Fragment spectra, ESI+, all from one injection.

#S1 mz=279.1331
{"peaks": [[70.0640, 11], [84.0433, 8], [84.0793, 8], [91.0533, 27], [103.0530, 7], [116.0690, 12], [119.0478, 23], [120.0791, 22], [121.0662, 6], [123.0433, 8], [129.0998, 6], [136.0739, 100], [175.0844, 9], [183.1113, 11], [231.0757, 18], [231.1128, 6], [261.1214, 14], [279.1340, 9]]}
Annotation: Ion formula C14H19N2O4+; adduct and structure open. (p = 0.99). Retention time: 41 s.

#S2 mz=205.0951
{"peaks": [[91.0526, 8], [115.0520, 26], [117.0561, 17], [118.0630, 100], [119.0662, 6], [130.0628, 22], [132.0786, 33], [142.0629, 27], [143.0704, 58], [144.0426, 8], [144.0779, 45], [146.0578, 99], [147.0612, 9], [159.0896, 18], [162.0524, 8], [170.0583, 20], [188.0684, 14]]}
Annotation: Fragments: 146.0578 C9H8NO+, 144.0779 C10H10N+, 132.0786 C9H10N+, 118.0630 C8H8N+. Ion formula C11H13N2O2+; adduct and structure open. (p = 1.00). Retention time: 45 s.

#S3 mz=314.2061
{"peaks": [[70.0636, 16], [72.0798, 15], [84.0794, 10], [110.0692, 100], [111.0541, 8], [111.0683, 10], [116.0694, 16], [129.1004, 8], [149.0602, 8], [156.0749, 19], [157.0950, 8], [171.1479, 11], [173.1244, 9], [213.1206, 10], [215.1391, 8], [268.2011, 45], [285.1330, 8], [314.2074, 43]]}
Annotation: Ion formula C15H28N3O4+; adduct and structure open. Class: Carboxylic acids and derivatives. (p = 0.99). Retention time: 63 s.

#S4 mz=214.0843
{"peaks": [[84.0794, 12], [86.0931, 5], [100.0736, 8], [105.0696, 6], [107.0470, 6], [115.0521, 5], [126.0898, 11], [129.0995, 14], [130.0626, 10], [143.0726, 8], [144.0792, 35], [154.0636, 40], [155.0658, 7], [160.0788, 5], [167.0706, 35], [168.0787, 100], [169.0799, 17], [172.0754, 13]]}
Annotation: Fragment formulas: 172.0754 C11H10NO+, 168.0787 C12H10N+, 154.0636 C11H8N+, 144.0792 C10H10N+. Likely formula C13H11NO2 ([M+H]+, ion C13H12NO2+). (p = 0.91). Retention time: 109 s.
Possible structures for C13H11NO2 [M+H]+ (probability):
- 5-(1H-indol-3-yl)penta-2,4-dienoic acid, O=C(O)C=CC=Cc1c[nH]c2ccccc12 (7%)
- 2-(3H-pyrrolo[1,2-a]indol-3-yl)acetic acid, O=C(O)CC1C=Cn2c1cc1ccccc12 (5%)
- not listed (88%)

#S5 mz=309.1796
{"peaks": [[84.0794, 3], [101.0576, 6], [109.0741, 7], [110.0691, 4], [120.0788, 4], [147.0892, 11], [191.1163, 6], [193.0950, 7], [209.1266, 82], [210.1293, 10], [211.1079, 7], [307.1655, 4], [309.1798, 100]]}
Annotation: Fragments: 211.1079 C15H15O+, 209.1266 C11H17N2O2+, 193.0950 C10H13N2O2+, 147.0892 C9H11N2+. Ion formula probably C16H25N2O4+. (p = 0.64). Retention time: 150 s.

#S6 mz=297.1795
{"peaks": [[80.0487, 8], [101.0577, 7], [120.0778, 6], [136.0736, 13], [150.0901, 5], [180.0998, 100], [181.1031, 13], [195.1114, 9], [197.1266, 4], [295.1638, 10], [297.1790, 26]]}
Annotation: Ion formula C15H25N2O4+; adduct and structure open. (p = 0.96). Retention time: 150 s.

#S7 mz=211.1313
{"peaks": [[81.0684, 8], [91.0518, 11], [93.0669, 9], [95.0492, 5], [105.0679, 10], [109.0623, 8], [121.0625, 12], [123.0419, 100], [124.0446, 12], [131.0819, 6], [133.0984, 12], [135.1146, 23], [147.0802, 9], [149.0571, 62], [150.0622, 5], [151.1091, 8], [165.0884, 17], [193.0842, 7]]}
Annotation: Likely formula C12H18O3 ([M+H]+, ion C12H19O3+). (p = 0.91). Retention time: 170 s.

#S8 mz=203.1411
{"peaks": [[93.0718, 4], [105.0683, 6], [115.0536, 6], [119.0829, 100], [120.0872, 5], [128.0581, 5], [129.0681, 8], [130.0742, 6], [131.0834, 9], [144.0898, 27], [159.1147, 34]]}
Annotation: Ion formula C14H19O+; adduct and structure open. (p = 0.99). Retention time: 181 s.

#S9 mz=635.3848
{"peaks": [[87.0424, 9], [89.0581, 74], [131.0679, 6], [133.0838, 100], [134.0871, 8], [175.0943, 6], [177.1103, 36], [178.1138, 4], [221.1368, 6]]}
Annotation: Peaks explained: 133.0838 C6H13O3+, 89.0581 C4H9O2+. Ion formula C28H59O15+; adduct and structure open. Class: Organooxygen compounds. (p = 1.00). Retention time: 189 s.

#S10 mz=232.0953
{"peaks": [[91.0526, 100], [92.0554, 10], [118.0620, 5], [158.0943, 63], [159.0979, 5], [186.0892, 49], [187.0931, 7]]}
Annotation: Fragments: 186.0892 C12H12NO+, 158.0943 C11H12N+, 91.0526 C7H7+. Likely formula C13H13NO3 ([M+H]+, ion C13H14NO3+). (p = 0.86). Retention time: 194 s.
Possible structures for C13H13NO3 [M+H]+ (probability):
- O=C(O)C(Cc1ccccc1)N1CC=CC1=O (in silico) (9%)
- O=C(O)C1CCC(=O)N1C=Cc1ccccc1 (in silico) (4%)
- 1-benzyl-3-oxa-8-azabicyclo[3.2.1]octane-2,4-dione, O=C1OC(=O)C2(Cc3ccccc3)CCC1N2 (4%)
- not listed (83%)

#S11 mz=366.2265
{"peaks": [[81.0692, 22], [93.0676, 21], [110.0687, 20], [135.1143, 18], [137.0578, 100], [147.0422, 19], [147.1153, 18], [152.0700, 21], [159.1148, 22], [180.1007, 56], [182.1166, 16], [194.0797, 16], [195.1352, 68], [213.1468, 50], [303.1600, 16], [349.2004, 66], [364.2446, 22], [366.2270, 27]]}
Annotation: Main product ions: 195.1352 C12H19O2+, 137.0578 C8H9O2+. Ion formula C20H32NO5+; adduct and structure open. (p = 0.98). Retention time: 207 s.

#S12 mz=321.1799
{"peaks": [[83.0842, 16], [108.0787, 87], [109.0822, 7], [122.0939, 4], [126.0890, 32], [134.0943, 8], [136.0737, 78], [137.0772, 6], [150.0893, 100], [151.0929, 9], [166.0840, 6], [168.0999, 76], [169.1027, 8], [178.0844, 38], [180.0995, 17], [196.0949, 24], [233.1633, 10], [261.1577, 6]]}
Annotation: Fragments: 178.0844 C10H12NO2+, 168.0999 C9H14NO2+, 150.0893 C9H12NO+, 136.0737 C8H10NO+, 126.0890 C7H12NO+, 108.0787 C7H10N+. Likely formula C17H24N2O4 ([M+H]+, ion C17H25N2O4+). (p = 0.91). Retention time: 211 s.

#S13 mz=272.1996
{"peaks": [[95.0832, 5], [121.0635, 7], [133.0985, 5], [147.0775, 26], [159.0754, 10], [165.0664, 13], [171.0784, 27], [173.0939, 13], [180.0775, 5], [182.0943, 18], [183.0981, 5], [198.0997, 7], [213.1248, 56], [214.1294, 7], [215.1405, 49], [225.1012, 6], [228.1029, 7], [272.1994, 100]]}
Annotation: Main product ions: 215.1405 C15H19O+, 213.1248 C15H17O+, 171.0784 C12H11O+, 147.0775 C10H11O+. Ion formula C18H26NO+; adduct and structure open. Class: Morphinans. (p = 1.00). Retention time: 212 s.

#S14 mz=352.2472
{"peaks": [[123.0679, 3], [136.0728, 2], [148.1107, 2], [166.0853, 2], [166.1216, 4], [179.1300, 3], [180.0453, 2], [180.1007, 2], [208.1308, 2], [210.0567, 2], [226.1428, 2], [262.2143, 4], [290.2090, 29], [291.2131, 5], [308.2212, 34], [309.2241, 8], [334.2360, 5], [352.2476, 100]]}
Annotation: Ion formula C20H34NO4+; adduct and structure open. (p = 0.99). Retention time: 221 s.

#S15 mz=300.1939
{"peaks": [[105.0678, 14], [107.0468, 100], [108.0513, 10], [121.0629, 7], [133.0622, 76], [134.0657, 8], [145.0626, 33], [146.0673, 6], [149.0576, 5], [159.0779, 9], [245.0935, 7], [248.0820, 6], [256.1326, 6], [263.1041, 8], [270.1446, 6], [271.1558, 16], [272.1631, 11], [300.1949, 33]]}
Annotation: Ion formula C19H26NO2+; adduct and structure open. (p = 0.97). Retention time: 236 s.

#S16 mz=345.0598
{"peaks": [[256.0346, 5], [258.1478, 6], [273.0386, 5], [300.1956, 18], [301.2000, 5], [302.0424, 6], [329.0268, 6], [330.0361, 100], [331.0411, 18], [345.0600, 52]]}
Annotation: Likely formula C17H12O8 ([M+H]+, ion C17H13O8+). (p = 0.90). Retention time: 249 s.
Possible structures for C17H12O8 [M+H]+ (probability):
- 5,3',4'-Trihydroxy-3-methoxy-6,7-methylenedioxyflavone, COc1c(-c2ccc(O)c(O)c2)oc2cc3c(c(O)c2c1=O)OCO3 (43%)
- Wharangin, COc1c(-c2ccc(O)c(O)c2)oc2c3c(cc(O)c2c1=O)OCO3 (8%)
- not listed (49%)

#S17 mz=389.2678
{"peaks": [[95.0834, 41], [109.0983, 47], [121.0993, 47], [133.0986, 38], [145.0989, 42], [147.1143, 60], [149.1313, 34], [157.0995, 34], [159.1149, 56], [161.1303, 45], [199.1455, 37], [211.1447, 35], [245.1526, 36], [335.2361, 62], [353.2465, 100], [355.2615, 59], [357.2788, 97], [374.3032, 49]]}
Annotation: Fragments: 353.2465 C24H33O2+, 335.2361 C24H31O+. Ion formula C24H37O4+; adduct and structure open. Class: Steroids and steroid derivatives. (p = 1.00). Retention time: 255 s.
Possible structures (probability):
- 3,12-Diketocholanic acid, CC(CCC(=O)O)C1CCC2C3CCC4CC(=O)CCC4(C)C3CC(=O)C12C as [M+H]+ (20%)
- CC(CCC(=O)O)C1CCC2C3C(O)C(=O)C4CC(O)CCC4(C)C3CCC12C as [M+H-H2O]+ (5%)
- 3beta,7alpha,12alpha-Trihydroxychol-5-en-24-oic Acid, CC(CCC(=O)O)C1CCC2C3C(O)C=C4CC(O)CCC4(C)C3CC(O)C12C as [M+H-H2O]+ (5%)
- 3beta-Hydroxy-19-oxochol-5-en-24-oic Acid, CC(CCC(=O)O)C1CCC2C3CC=C4CC(O)CCC4(C=O)C3CCC12C as [M+H]+ (4%)
- 3,7-Diketocholanic acid, CC(CCC(=O)O)C1CCC2C3C(=O)CC4CC(=O)CCC4(C)C3CCC12C as [M+H]+ (4%)
- not listed (62%)

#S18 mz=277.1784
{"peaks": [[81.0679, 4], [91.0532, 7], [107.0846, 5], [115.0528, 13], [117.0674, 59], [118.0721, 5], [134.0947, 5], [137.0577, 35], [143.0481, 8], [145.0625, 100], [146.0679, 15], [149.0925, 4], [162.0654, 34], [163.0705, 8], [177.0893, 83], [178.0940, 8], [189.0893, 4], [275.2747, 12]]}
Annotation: Ion formula C17H25O3+; adduct and structure open. Class: Phenols. (p = 1.00). Retention time: 272 s.

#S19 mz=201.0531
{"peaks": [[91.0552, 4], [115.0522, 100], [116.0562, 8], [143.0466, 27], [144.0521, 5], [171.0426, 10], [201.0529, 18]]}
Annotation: Fragment formulas: 171.0426 C11H7O2+, 143.0466 C10H7O+, 115.0522 C9H7+. Ion formula C12H9O3+; adduct and structure open. Class: Benzodioxoles. (p = 1.00). Retention time: 285 s.
Possible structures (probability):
- Piperic Acid, O=C(O)C=CC=Cc1ccc2c(c1)OCO2 as [M+H-H2O]+ (30%)
- 4-(1,3-benzodioxol-5-ylmethylidene)cyclobut-2-en-1-one, O=C1C=CC1=Cc1ccc2c(c1)OCO2 as [M+H]+ (3%)
- not listed (67%)

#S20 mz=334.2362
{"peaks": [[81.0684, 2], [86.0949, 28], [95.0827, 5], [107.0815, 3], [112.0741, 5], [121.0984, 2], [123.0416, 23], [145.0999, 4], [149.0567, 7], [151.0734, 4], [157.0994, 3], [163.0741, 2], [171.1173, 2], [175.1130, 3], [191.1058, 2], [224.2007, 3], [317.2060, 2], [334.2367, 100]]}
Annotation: Assigned ions: 149.0567 C9H9O2+, 123.0416 C7H7O2+, 112.0741 C6H10NO+, 86.0949 C5H12N+. Likely formula C20H31NO3 ([M+H]+, ion C20H32NO3+). (p = 0.78). Retention time: 293 s.
Possible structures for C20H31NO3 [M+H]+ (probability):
- O=C(CCCCCCCCc1ccc(O)c(O)c1)N1CCCCC1 (in silico) (19%)
- not listed (81%)

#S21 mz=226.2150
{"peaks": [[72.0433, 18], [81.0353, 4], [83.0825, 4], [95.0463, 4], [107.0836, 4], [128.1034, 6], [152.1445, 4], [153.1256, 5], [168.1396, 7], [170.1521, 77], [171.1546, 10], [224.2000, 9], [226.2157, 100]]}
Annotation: Fragment formulas: 170.1521 C10H20NO+, 153.1256 C10H17O+, 107.0836 C8H11+, 72.0433 C3H6NO+. Likely formula C14H27NO ([M+H]+, ion C14H28NO+). (p = 0.94). Retention time: 330 s.

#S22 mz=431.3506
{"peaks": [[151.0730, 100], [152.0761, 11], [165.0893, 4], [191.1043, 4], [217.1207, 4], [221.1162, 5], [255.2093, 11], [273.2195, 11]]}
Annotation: Ion formula C28H47O3+; adduct and structure open. Class: Prenol lipids. (p = 1.00). Retention time: 374 s.

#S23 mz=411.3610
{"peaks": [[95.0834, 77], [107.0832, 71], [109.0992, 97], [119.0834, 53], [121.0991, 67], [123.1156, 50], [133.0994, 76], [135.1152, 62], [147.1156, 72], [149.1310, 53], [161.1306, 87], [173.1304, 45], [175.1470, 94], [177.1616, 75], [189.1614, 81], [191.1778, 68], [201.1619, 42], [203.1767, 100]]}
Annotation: Likely formula C29H46O ([M+H]+, ion C29H47O+). Class: Prenol lipids. (p = 0.83). Retention time: 403 s.
Possible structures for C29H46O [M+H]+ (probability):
- CC1(C)CCC2CCC3(C)C(=CCC4C5(C)CCC(=O)C(C)(C)C5CCC43C)C2C1 (29%)
- CC1CCC2(C)CCC3(C)C(=CCC4C5(C)CCC(=O)C(C)C5CCC43C)C2C1C (3%)
- not listed (68%)

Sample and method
Organism: Homo sapiens
Instrument: maXis
Material: homogenized human fecal material
Method: positive polarity, maXis Q-TOF
Title: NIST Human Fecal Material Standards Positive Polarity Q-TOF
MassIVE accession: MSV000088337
